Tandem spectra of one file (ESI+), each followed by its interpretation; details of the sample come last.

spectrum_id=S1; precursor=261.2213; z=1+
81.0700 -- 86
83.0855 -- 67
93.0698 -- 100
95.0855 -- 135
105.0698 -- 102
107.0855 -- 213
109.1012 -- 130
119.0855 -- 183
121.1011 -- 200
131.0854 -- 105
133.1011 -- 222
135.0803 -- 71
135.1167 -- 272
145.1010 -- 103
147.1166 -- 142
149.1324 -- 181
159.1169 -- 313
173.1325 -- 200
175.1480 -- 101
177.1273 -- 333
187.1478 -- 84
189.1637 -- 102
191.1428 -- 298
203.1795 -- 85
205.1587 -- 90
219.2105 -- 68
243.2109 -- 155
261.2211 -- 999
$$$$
Ion formula C18H29O+; adduct and structure open. Confidence 1.00. It comes off at 10.8 min.
Peaks: 81.0700 C6H9+ (loss of C12H20O); 83.0855 C6H11+ (loss of C12H18O); 93.0698 C7H9+ (loss of C11H20O); 95.0855 C7H11+ (loss of C11H18O); 105.0698 C8H9+ (loss of C10H20O); 107.0855 C8H11+ (loss of C10H18O); 109.1012 C8H13+ (loss of C10H16O); 119.0855 C9H11+ (loss of C9H18O); 131.0854 C10H11+ (loss of C8H18O); 135.1167 C10H15+ (loss of C8H14O); 147.1166 C11H15+ (loss of C7H14O); 149.1324 C11H17+ (loss of C7H12O); 159.1169 C12H15+ (loss of C6H14O); 173.1325 C13H17+ (loss of C5H12O); 175.1480 C13H19+ (loss of C5H10O); 177.1273 C12H17O+ (loss of C6H12); 187.1478 C14H19+ (loss of C4H10O); 189.1637 C14H21+ (loss of C4H8O); 191.1428 C13H19O+ (loss of C5H10); 203.1795 C15H23+ (loss of C3H6O); 205.1587 C14H21O+ (loss of C4H8); 219.2105 C16H27+ (loss of C2H2O); 243.2109 C18H27+ (loss of H2O); 261.2211 precursor

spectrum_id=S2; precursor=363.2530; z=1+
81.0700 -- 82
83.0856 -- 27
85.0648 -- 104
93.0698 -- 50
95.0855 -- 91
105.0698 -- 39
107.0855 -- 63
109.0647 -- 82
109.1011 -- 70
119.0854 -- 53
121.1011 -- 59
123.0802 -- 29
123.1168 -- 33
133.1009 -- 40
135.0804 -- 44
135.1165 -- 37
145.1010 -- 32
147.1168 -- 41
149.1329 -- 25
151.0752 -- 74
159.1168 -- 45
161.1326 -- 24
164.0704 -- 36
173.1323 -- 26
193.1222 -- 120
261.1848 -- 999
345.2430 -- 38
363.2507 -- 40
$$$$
Ion formula C22H35O4+; adduct and structure open. Confidence 1.00. It comes off at 10.8 min.
Peaks: 81.0700 C6H9+; 85.0648 C5H9O+; 93.0698 C7H9+; 95.0855 C7H11+; 107.0855 C8H11+; 109.0647 C7H9O+; 109.1011 C8H13+; 119.0854 C9H11+; 147.1168 C11H15+; 151.0752 C9H11O2+; 159.1168 C12H15+; 193.1222 C12H17O2+ (loss of C10H18O2); 261.1848 C17H25O2+ (loss of C5H10O2); 363.2507 precursor

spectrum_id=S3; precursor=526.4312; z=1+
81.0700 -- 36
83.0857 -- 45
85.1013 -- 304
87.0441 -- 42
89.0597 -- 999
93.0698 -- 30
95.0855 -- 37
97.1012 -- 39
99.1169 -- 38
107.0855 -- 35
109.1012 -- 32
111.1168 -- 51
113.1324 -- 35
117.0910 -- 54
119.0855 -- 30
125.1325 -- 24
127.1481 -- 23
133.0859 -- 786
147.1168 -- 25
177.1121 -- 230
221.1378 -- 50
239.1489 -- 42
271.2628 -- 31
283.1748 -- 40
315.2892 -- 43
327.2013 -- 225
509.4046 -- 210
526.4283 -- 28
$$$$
Ion C27H60NO8+, likely [M+NH4]+ of C27H56O8; structure open. Likely class: Organooxygen compounds. Confidence 0.95. It comes off at 10.9 min.
Peaks: 83.0857 C6H11+; 85.1013 C6H13+; 87.0441 C4H7O2+; 111.1168 C8H15+; 117.0910 C6H13O2+; 239.1489 C10H23O6+; 327.2013 C14H31O8+ (loss of C13H29N); 509.4046 C27H57O8+ (loss of NH3); 526.4283 precursor
Structure candidates for C27H56O8 [M+NH4]+, most likely first: CCCCCCCCCCCCCOCCOCCOCCOCCOCCOCCOCCO (19%); CCCCCCCCCCCC(C)OCCOCCOCCOCCOCCOCCOCCO (in silico) (10%); none of these (71%)

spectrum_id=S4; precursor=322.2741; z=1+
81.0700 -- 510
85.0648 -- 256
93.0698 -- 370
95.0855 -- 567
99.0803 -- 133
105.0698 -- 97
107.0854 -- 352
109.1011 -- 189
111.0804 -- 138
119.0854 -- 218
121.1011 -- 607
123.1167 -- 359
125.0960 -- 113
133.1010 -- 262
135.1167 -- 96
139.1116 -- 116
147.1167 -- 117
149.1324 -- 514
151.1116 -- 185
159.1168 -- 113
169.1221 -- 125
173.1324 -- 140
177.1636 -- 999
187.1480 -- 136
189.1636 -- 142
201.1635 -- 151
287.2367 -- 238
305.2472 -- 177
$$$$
Ion C20H36NO2+, likely [M+NH4]+ of C20H32O2; structure open. Confidence 0.91. It comes off at 10.8 min.
Peaks: 81.0700 C6H9+; 85.0648 C5H9O+; 93.0698 C7H9+; 95.0855 C7H11+; 99.0803 C6H11O+; 105.0698 C8H9+; 107.0854 C8H11+; 109.1011 C8H13+; 111.0804 C7H11O+; 119.0854 C9H11+; 123.1167 C9H15+ (loss of C11H21NO2); 125.0960 C8H13O+ (loss of C12H23NO); 135.1167 C10H15+ (loss of C10H21NO2); 139.1116 C9H15O+ (loss of C11H21NO); 147.1167 C11H15+ (loss of C9H21NO2); 149.1324 C11H17+ (loss of C9H19NO2); 151.1116 C10H15O+ (loss of C10H21NO); 159.1168 C12H15+ (loss of C8H21NO2); 169.1221 C10H17O2+ (loss of C10H19N); 173.1324 C13H17+ (loss of C7H19NO2); 177.1636 C13H21+ (loss of C7H15NO2); 189.1636 C14H21+ (loss of C6H15NO2); 287.2367 C20H31O+ (loss of H2O + NH3); 305.2472 C20H33O2+ (loss of NH3)

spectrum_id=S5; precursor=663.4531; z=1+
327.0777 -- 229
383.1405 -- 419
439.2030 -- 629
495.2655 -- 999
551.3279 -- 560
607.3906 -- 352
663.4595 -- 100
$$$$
Neutral formula C42H63O4P ([M+H]+); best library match Tris(2,4-di-tert-butylphenyl)phosphate, SMILES CC(C)(C)c1ccc(OP(=O)(Oc2ccc(C(C)(C)C)cc2C(C)(C)C)Oc2ccc(C(C)(C)C)cc2C(C)(C)C)c(C(C)(C)C)c1. Belongs to Organic acids and derivatives > Organic phosphoric acids and derivatives. It comes off at 11.1 min.
Peaks: 383.1405 C22H24O4P+; 439.2030 C26H32O4P+; 495.2655 C30H40O4P+ (loss of C12H24); 551.3279 C34H48O4P+ (loss of C8H16); 607.3906 C38H56O4P+ (loss of C4H8); 663.4595 precursor

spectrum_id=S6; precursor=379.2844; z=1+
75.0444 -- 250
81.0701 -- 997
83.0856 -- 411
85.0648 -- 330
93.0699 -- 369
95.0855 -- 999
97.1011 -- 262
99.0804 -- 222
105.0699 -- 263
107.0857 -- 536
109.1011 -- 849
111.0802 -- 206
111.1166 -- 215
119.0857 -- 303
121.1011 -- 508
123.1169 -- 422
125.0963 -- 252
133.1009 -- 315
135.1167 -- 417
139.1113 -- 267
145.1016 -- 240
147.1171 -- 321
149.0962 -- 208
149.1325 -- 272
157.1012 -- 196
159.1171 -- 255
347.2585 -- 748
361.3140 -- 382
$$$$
Ion formula C23H39O4+; adduct and structure open. Confidence 1.00. It comes off at 11.0 min.
Peaks: 75.0444 C3H7O2+; 81.0701 C6H9+; 83.0856 C6H11+; 85.0648 C5H9O+; 93.0699 C7H9+; 95.0855 C7H11+; 97.1011 C7H13+; 99.0804 C6H11O+; 105.0699 C8H9+; 107.0857 C8H11+; 109.1011 C8H13+; 111.0802 C7H11O+; 111.1166 C8H15+; 119.0857 C9H11+; 123.1169 C9H15+; 125.0963 C8H13O+; 135.1167 C10H15+; 139.1113 C9H15O+; 147.1171 C11H15+; 149.0962 C10H13O+; 149.1325 C11H17+; 157.1012 C12H13+; 159.1171 C12H15+; 347.2585 C22H35O3+ (loss of CH4O)

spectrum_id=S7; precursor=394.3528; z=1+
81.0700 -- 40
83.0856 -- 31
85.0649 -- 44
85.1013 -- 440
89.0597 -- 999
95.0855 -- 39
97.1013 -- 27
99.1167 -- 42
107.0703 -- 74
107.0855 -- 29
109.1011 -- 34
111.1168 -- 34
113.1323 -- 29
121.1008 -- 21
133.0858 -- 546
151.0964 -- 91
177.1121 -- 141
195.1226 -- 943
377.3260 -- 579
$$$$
Ion C21H48NO5+, likely [M+NH4]+ of C21H44O5; structure open. Likely class: Organooxygen compounds. Confidence 0.95. It comes off at 10.9 min.
Peaks: 81.0700 C6H9+; 85.0649 C5H9O+; 85.1013 C6H13+; 99.1167 C7H15+; 107.0703 C4H11O3+; 151.0964 C6H15O4+; 195.1226 C8H19O5+ (loss of C13H29N); 377.3260 C21H45O5+ (loss of NH3)
Structure candidates for C21H44O5 [M+NH4]+, most likely first: 2-[2-[2-(2-tridecoxyethoxy)ethoxy]ethoxy]ethanol, CCCCCCCCCCCCCOCCOCCOCCOCCO (30%); 2-[2-[2-[2-(11-methyldodecoxy)ethoxy]ethoxy]ethoxy]ethanol, CC(C)CCCCCCCCCCOCCOCCOCCOCCO (5%); none of these (65%)

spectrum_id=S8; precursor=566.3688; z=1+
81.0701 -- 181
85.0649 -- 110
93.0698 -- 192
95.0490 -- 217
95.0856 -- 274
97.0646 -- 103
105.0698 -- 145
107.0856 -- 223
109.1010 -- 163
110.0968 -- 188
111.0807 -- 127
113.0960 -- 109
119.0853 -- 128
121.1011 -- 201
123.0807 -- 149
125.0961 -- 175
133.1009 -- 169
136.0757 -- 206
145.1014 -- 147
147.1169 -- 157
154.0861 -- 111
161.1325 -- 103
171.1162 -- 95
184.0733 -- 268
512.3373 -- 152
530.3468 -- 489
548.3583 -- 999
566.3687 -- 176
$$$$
Ion formula C31H52NO8+; adduct and structure open. Confidence 0.99. It comes off at 11.0 min.
Peaks: 81.0701 C6H9+; 85.0649 C5H9O+; 93.0698 C7H9+; 95.0490 C6H7O+; 95.0856 C7H11+; 97.0646 C6H9O+; 105.0698 C8H9+; 107.0856 C8H11+; 109.1010 C8H13+; 110.0968 C7H12N+; 111.0807 C7H11O+; 113.0960 C7H13O+; 119.0853 C9H11+; 125.0961 C8H13O+; 136.0757 C8H10NO+; 147.1169 C11H15+; 154.0861 C8H12NO2+; 161.1325 C12H17+; 171.1162 C13H15+; 184.0733 C9H12O4+•; 512.3373 C31H46NO5+ (loss of 3 H2O); 530.3468 C31H48NO6+ (loss of 2 H2O); 548.3583 C31H50NO7+ (loss of H2O); 566.3687 precursor

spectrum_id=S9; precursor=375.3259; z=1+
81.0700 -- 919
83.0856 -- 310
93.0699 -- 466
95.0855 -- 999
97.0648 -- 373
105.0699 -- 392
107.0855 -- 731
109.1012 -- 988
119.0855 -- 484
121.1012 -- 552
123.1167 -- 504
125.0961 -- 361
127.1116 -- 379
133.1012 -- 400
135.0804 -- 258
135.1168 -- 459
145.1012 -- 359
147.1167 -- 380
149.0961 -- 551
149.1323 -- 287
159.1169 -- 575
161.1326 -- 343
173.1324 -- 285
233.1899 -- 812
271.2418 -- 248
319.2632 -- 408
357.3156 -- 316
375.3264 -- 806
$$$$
Ion formula C25H43O2+; adduct and structure open. Confidence 0.94. It comes off at 10.8 min.
Peaks: 81.0700 C6H9+; 83.0856 C6H11+; 93.0699 C7H9+; 95.0855 C7H11+; 97.0648 C6H9O+; 105.0699 C8H9+; 107.0855 C8H11+; 109.1012 C8H13+; 119.0855 C9H11+; 123.1167 C9H15+; 125.0961 C8H13O+; 127.1116 C8H15O+; 135.1168 C10H15+; 147.1167 C11H15+; 149.0961 C10H13O+; 149.1323 C11H17+; 159.1169 C12H15+; 161.1326 C12H17+; 173.1324 C13H17+; 233.1899 C16H25O+ (loss of C9H18O); 271.2418 C20H31+ (loss of C5H12O2); 319.2632 C21H35O2+ (loss of C4H8); 357.3156 C25H41O+ (loss of H2O); 375.3264 precursor

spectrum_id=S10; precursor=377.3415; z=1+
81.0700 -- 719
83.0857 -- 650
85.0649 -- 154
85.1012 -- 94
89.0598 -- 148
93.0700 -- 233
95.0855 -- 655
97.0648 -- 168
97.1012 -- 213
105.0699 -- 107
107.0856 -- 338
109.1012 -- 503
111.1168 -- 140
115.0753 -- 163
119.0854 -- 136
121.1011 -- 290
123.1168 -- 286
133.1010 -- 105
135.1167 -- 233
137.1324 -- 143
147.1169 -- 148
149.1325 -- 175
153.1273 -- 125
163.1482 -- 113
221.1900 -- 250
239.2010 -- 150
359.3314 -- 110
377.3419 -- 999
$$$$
Ion formula C25H45O2+; adduct and structure open. Confidence 0.99. It comes off at 11.0 min.
Peaks: 81.0700 C6H9+; 83.0857 C6H11+; 85.0649 C5H9O+; 85.1012 C6H13+; 93.0700 C7H9+; 95.0855 C7H11+; 97.0648 C6H9O+; 97.1012 C7H13+; 105.0699 C8H9+; 107.0856 C8H11+; 109.1012 C8H13+; 111.1168 C8H15+; 115.0753 C6H11O2+; 119.0854 C9H11+; 123.1168 C9H15+; 135.1167 C10H15+; 137.1324 C10H17+; 147.1169 C11H15+; 149.1325 C11H17+; 153.1273 C10H17O+; 163.1482 C12H19+; 221.1900 C15H25O+ (loss of C10H20O); 239.2010 C15H27O2+ (loss of C10H18); 359.3314 C25H43O+ (loss of H2O); 377.3419 precursor

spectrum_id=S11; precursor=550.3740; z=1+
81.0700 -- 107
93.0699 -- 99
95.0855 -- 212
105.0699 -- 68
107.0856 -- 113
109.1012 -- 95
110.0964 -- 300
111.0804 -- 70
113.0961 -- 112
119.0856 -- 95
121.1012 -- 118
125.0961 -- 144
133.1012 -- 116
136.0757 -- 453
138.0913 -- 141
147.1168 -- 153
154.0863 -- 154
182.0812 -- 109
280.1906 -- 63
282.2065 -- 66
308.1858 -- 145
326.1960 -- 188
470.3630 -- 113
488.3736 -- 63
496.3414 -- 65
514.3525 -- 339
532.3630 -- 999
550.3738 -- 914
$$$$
Tentative composition C31H52NO7+. Confidence 0.88. It comes off at 11.0 min.
Peaks: 81.0700 C6H9+; 93.0699 C7H9+; 95.0855 C7H11+; 105.0699 C8H9+; 107.0856 C8H11+; 109.1012 C8H13+; 110.0964 C7H12N+; 111.0804 C7H11O+; 113.0961 C7H13O+; 119.0856 C9H11+; 125.0961 C8H13O+; 136.0757 C8H10NO+; 138.0913 C8H12NO+; 147.1168 C11H15+; 154.0863 C8H12NO2+; 182.0812 C9H12NO3+; 280.1906 C16H26NO3+; 282.2065 C16H28NO3+; 308.1858 C17H26NO4+; 326.1960 C17H28NO5+; 470.3630 C30H48NO3+ (loss of CH4O4); 488.3736 C30H50NO4+ (loss of CH2O3); 496.3414 C31H46NO4+ (loss of 3 H2O); 514.3525 C31H48NO5+ (loss of 2 H2O); 532.3630 C31H50NO6+ (loss of H2O); 550.3738 precursor

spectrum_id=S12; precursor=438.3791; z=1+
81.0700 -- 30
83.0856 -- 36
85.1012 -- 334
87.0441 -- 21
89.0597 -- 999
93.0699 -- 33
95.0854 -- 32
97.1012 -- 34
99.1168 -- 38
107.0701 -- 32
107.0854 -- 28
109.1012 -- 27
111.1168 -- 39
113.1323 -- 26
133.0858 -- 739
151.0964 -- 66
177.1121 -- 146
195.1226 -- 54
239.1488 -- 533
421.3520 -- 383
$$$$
Ion C23H52NO6+, likely [M+NH4]+ of C23H48O6; structure open. Likely class: Organooxygen compounds. Confidence 0.98. It comes off at 10.9 min.
Peaks: 85.1012 C6H13+; 151.0964 C6H15O4+; 195.1226 C8H19O5+; 239.1488 C10H23O6+ (loss of C13H29N); 421.3520 C23H49O6+ (loss of NH3)
Structure candidates for C23H48O6 [M+NH4]+, most likely first: 2-[2-[2-[2-(2-tridecoxyethoxy)ethoxy]ethoxy]ethoxy]ethanol, CCCCCCCCCCCCCOCCOCCOCCOCCOCCO (30%); none of these (70%)

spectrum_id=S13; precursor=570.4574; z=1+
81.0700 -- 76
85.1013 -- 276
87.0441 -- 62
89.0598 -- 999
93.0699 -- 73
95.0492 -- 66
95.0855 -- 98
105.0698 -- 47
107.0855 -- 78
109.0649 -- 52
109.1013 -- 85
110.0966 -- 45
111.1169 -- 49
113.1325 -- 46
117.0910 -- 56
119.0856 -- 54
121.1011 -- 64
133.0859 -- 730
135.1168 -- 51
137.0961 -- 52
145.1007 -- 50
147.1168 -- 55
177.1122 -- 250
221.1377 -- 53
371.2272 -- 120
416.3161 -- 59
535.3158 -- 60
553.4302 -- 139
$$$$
Ion C29H64NO9+, likely [M+NH4]+ of C29H60O9; structure open. Likely class: Organooxygen compounds. Confidence 0.94. It comes off at 10.9 min.
Peaks: 81.0700 C6H9+; 85.1013 C6H13+; 87.0441 C4H7O2+; 89.0598 C4H9O2+; 93.0699 C7H9+; 95.0492 C6H7O+; 95.0855 C7H11+; 105.0698 C8H9+; 107.0855 C8H11+; 109.0649 C7H9O+; 109.1013 C8H13+; 111.1169 C8H15+; 113.1325 C8H17+; 117.0910 C6H13O2+; 119.0856 C9H11+; 135.1168 C10H15+; 137.0961 C9H13O+; 147.1168 C11H15+; 177.1122 C8H17O4+; 221.1377 C10H21O5+; 371.2272 C16H35O9+ (loss of C13H29N); 553.4302 C29H61O9+ (loss of NH3)
Structure candidates for C29H60O9 [M+NH4]+, most likely first: CCCCCCCCCCCCCOCCOCCOCCOCCOCCOCCOCCOCCO (30%); CC(C)CCCCCCCCCCOCCOCCOCCOCCOCCOCCOCCOCCO (7%); none of these (63%)

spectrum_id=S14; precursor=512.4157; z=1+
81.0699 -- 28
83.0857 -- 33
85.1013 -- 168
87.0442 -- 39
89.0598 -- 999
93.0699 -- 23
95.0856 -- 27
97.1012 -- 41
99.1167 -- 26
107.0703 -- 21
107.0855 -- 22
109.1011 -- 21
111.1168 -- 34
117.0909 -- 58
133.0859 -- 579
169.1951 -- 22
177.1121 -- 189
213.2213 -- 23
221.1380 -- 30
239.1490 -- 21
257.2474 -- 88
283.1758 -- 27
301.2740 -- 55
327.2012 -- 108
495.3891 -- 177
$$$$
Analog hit: Polidocanol | CCCCCCCCCCCCOCCOCCOCCOCCOCCOCCOCCOCCOCCO | [M+NH4]+ | delta -88.0524 | -C4H8O2. That gives C26H54O8 ([M+NH4]+). The scaffold is a hypothesis. It comes off at 10.9 min.
Peaks: 83.0857 C6H11+; 85.1013 C6H13+; 87.0442 C4H7O2+; 89.0598 C4H9O2+; 97.1012 C7H13+; 99.1167 C7H15+; 107.0703 C4H11O3+; 111.1168 C8H15+; 117.0909 C6H13O2+; 169.1951 C12H25+; 177.1121 C8H17O4+; 213.2213 C14H29O+; 221.1380 C10H21O5+; 239.1490 C10H23O6+; 257.2474 C16H33O2+; 283.1758 C12H27O7+; 327.2012 C14H31O8+ (loss of C12H27N); 495.3891 C26H55O8+ (loss of NH3)

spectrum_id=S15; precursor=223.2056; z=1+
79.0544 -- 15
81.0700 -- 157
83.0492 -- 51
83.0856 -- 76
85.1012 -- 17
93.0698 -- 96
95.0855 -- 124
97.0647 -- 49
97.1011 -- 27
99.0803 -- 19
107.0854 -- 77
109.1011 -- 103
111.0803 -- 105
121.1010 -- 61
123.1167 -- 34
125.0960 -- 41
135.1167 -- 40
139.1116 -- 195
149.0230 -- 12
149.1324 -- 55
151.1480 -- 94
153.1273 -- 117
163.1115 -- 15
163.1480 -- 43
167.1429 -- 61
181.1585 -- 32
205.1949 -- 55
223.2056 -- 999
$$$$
Ion C15H27O+, likely [M+H]+ of C15H26O; structure open. Confidence 0.98. It comes off at 10.8 min.
Peaks: 79.0544 C6H7+ (loss of C9H20O); 81.0700 C6H9+ (loss of C9H18O); 83.0492 C5H7O+ (loss of C10H20); 83.0856 C6H11+ (loss of C9H16O); 85.1012 C6H13+ (loss of C9H14O); 93.0698 C7H9+ (loss of C8H18O); 95.0855 C7H11+ (loss of C8H16O); 97.0647 C6H9O+ (loss of C9H18); 97.1011 C7H13+ (loss of C8H14O); 99.0803 C6H11O+ (loss of C9H16); 107.0854 C8H11+ (loss of C7H16O); 109.1011 C8H13+ (loss of C7H14O); 111.0803 C7H11O+ (loss of C8H16); 123.1167 C9H15+ (loss of C6H12O); 125.0960 C8H13O+ (loss of C7H14); 135.1167 C10H15+ (loss of C5H12O); 139.1116 C9H15O+ (loss of C6H12); 149.1324 C11H17+ (loss of C4H10O); 151.1480 C11H19+ (loss of C4H8O); 153.1273 C10H17O+ (loss of C5H10); 163.1480 C12H19+ (loss of C3H8O); 167.1429 C11H19O+ (loss of C4H8); 181.1585 C12H21O+ (loss of C3H6); 205.1949 C15H25+ (loss of H2O); 223.2056 precursor

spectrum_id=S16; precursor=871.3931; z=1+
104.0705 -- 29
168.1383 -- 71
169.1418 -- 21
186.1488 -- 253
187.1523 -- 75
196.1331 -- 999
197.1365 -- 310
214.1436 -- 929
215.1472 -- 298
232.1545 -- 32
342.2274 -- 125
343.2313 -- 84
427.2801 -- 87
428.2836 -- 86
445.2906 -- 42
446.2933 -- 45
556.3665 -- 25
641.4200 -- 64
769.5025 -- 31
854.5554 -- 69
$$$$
Not annotated. It comes off at 11.1 min.

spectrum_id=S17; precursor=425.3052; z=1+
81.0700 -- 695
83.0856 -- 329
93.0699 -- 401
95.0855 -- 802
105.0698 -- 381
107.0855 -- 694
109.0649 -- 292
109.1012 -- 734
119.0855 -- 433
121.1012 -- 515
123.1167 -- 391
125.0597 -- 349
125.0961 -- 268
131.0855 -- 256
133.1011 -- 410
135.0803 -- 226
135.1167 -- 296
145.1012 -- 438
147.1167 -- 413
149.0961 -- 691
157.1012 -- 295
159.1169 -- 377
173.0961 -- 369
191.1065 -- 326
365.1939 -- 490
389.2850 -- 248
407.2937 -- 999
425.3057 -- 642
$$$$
Ion formula C28H41O3+; adduct and structure open. Confidence 0.99. It comes off at 10.8 min.
Peaks: 81.0700 C6H9+; 83.0856 C6H11+; 93.0699 C7H9+; 95.0855 C7H11+; 105.0698 C8H9+; 107.0855 C8H11+; 109.0649 C7H9O+; 109.1012 C8H13+; 119.0855 C9H11+; 123.1167 C9H15+; 125.0597 C7H9O2+; 125.0961 C8H13O+; 131.0855 C10H11+; 135.1167 C10H15+; 147.1167 C11H15+; 149.0961 C10H13O+; 157.1012 C12H13+; 159.1169 C12H15+; 173.0961 C12H13O+; 191.1065 C12H15O2+; 389.2850 C28H37O+ (loss of 2 H2O); 407.2937 C28H39O2+ (loss of H2O); 425.3057 precursor

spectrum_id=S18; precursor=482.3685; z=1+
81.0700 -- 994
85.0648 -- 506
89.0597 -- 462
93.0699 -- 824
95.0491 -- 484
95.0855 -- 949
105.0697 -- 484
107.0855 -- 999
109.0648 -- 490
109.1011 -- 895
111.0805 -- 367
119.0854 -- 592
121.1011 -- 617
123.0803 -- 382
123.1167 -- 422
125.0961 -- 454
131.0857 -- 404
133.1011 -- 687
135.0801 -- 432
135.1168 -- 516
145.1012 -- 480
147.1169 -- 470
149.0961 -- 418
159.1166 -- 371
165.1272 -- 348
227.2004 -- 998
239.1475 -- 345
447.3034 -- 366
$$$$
Ion C24H52NO8+, likely [M+NH4]+ of C24H48O8; structure open. Confidence 0.97. It comes off at 10.7 min.
Peaks: 81.0700 C6H9+; 85.0648 C5H9O+; 89.0597 C4H9O2+; 93.0699 C7H9+; 95.0491 C6H7O+; 95.0855 C7H11+; 105.0697 C8H9+; 107.0855 C8H11+; 109.0648 C7H9O+; 109.1011 C8H13+; 111.0805 C7H11O+; 119.0854 C9H11+; 123.1167 C9H15+; 125.0961 C8H13O+; 131.0857 C10H11+; 135.1168 C10H15+; 147.1169 C11H15+; 149.0961 C10H13O+; 159.1166 C12H15+; 165.1272 C11H17O+; 227.2004 C14H27O2+
Structure candidates for C24H48O8 [M+NH4]+, most likely first: CCCCCCCCCCCC(=O)OCCOCCOCCOCCOCCOCCO (44%); none of these (56%)

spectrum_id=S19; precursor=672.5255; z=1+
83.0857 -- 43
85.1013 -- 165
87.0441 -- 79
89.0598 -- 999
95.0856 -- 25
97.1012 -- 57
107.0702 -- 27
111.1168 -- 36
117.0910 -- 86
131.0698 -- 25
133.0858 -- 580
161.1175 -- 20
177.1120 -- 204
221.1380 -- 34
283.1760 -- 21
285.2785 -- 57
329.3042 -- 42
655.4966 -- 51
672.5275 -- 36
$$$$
Ion C34H74NO11+, likely [M+NH4]+ of C34H70O11; structure open. Confidence 0.98. It comes off at 11.3 min.
Peaks: 83.0857 C6H11+; 85.1013 C6H13+; 87.0441 C4H7O2+; 89.0598 C4H9O2+; 97.1012 C7H13+; 117.0910 C6H13O2+; 177.1120 C8H17O4+; 285.2785 C18H37O2+; 329.3042 C20H41O3+; 655.4966 C34H71O11+ (loss of NH3); 672.5275 precursor
Structure candidates for C34H70O11 [M+NH4]+, most likely first: CCCCCCCCCCCCCCOCCOCCOCCOCCOCCOCCOCCOCCOCCOCCO (50%); none of these (50%)

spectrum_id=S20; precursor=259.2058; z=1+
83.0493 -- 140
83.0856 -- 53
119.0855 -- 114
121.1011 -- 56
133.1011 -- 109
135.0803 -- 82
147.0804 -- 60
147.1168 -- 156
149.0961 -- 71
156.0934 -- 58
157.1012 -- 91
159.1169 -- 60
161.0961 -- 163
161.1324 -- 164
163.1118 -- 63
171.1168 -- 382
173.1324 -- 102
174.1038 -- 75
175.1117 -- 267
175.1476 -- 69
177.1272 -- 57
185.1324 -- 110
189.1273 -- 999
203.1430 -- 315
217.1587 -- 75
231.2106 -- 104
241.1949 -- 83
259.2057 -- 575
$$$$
Ion formula C18H27O+; adduct and structure open. Confidence 1.00. It comes off at 11.0 min.
Peaks: 83.0493 C5H7O+ (loss of C13H20); 83.0856 C6H11+ (loss of C12H16O); 119.0855 C9H11+ (loss of C9H16O); 147.0804 C10H11O+ (loss of C8H16); 147.1168 C11H15+ (loss of C7H12O); 149.0961 C10H13O+ (loss of C8H14); 157.1012 C12H13+ (loss of C6H14O); 159.1169 C12H15+ (loss of C6H12O); 161.0961 C11H13O+ (loss of C7H14); 161.1324 C12H17+ (loss of C6H10O); 163.1118 C11H15O+ (loss of C7H12); 171.1168 C13H15+ (loss of C5H12O); 173.1324 C13H17+ (loss of C5H10O); 175.1117 C12H15O+ (loss of C6H12); 175.1476 C13H19+ (loss of C5H8O); 177.1272 C12H17O+ (loss of C6H10); 185.1324 C14H17+ (loss of C4H10O); 189.1273 C13H17O+ (loss of C5H10); 203.1430 C14H19O+ (loss of C4H8); 217.1587 C15H21O+ (loss of C3H6); 231.2106 C17H27+ (loss of CO); 241.1949 C18H25+ (loss of H2O); 259.2057 precursor

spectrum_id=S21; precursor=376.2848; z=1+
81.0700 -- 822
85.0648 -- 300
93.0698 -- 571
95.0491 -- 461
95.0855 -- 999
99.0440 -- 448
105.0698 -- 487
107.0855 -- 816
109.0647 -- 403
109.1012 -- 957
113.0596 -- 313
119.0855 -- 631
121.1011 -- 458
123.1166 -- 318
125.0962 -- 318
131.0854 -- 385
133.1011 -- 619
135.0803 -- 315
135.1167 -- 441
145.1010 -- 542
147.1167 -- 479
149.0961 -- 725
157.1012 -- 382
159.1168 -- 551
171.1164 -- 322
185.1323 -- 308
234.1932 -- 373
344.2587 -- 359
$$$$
Ion formula C23H38NO3+; adduct and structure open. Confidence 1.00. It comes off at 10.8 min.
Peaks: 81.0700 C6H9+; 85.0648 C5H9O+; 93.0698 C7H9+; 95.0491 C6H7O+; 95.0855 C7H11+; 99.0440 C5H7O2+; 105.0698 C8H9+; 107.0855 C8H11+; 109.0647 C7H9O+; 109.1012 C8H13+; 113.0596 C6H9O2+; 119.0855 C9H11+; 123.1166 C9H15+; 125.0962 C8H13O+; 131.0854 C10H11+; 135.1167 C10H15+; 147.1167 C11H15+; 149.0961 C10H13O+; 157.1012 C12H13+; 159.1168 C12H15+; 171.1164 C13H15+; 185.1323 C14H17+ (loss of C9H21NO3); 344.2587 C22H34NO2+ (loss of CH4O)

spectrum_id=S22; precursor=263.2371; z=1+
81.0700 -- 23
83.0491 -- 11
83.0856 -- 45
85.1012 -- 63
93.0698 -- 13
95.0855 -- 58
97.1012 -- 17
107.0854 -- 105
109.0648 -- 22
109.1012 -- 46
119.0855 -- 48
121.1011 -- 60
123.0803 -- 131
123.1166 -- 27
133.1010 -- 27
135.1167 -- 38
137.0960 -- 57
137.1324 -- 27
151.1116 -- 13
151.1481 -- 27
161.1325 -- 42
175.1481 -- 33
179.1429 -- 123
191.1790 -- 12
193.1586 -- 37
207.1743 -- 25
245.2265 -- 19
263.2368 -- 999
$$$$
Ion formula C18H31O+; adduct and structure open. Confidence 1.00. It comes off at 11.2 min.
Peaks: 81.0700 C6H9+ (loss of C12H22O); 83.0491 C5H7O+ (loss of C13H24); 83.0856 C6H11+ (loss of C12H20O); 85.1012 C6H13+ (loss of C12H18O); 93.0698 C7H9+ (loss of C11H22O); 95.0855 C7H11+ (loss of C11H20O); 97.1012 C7H13+ (loss of C11H18O); 107.0854 C8H11+ (loss of C10H20O); 109.0648 C7H9O+ (loss of C11H22); 109.1012 C8H13+ (loss of C10H18O); 119.0855 C9H11+ (loss of C9H20O); 123.1166 C9H15+ (loss of C9H16O); 135.1167 C10H15+ (loss of C8H16O); 137.0960 C9H13O+ (loss of C9H18); 137.1324 C10H17+ (loss of C8H14O); 151.1116 C10H15O+ (loss of C8H16); 151.1481 C11H19+ (loss of C7H12O); 161.1325 C12H17+ (loss of C6H14O); 175.1481 C13H19+ (loss of C5H12O); 179.1429 C12H19O+ (loss of C6H12); 191.1790 C14H23+ (loss of C4H8O); 193.1586 C13H21O+ (loss of C5H10); 207.1743 C14H23O+ (loss of C4H8); 245.2265 C18H29+ (loss of H2O); 263.2368 precursor

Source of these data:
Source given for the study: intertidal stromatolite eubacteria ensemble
Acquired on: Q Exactive
This injection: setting: stromatolite barrage pool; material: pool water (dissolved organic matter); site: S7; method: C18 reverse phase, positive ESI, Q Exactive
Study: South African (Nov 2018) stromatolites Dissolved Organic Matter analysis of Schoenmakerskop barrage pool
